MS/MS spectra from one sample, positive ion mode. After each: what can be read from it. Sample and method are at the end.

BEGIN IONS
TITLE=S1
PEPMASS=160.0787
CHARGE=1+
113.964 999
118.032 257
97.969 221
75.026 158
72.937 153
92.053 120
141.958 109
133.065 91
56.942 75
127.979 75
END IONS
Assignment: Not annotated. RT = 246 s

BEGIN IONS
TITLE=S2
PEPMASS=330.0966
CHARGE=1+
267.065 999 C16H11O4+
284.092 781 C16H14NO4+
330.096 714 C17H16NO6+ precursor
249.054 422 C16H9O3+
313.070 320 C17H13O6+
98.984 127
91.054 107 C7H7+
268.068 83
269.081 64 C16H13O4+
286.107 59 C16H16NO4+
221.060 57 C15H9O2+
295.061 55 C17H11O5+
149.023 54 C8H5O3+
266.081 52 C16H12NO3+
225.055 45 C14H9O3+
255.066 44 C15H11O4+
285.096 42
END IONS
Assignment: The ion is C17H16NO6+. RT = 231 s

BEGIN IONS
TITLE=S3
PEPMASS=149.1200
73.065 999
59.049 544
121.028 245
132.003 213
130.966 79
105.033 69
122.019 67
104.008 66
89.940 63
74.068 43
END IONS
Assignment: No annotation. RT = 240 s

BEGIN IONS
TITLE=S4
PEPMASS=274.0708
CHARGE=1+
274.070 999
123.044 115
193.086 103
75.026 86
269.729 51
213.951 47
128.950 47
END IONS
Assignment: Unknown. RT = 238 s

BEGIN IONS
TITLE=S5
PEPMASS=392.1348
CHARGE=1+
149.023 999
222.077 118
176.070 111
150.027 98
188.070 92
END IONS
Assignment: Unassigned. RT = 235 s

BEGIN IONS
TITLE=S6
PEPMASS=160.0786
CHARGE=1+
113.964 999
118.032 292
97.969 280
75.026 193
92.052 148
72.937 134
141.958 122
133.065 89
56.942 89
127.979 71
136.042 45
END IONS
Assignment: No confident match or formula. RT = 235 s

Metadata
Listed for the study as a whole: Bacteria, Fungi
Mass spectrometer: Q Exactive Plus
Study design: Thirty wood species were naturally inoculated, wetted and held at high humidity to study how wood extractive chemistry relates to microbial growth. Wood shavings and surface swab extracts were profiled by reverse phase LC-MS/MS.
Extract: 50% methanol soak
Material: wood shavings extract
Method: reverse phase LC-MS/MS, Q Exactive Plus
Title: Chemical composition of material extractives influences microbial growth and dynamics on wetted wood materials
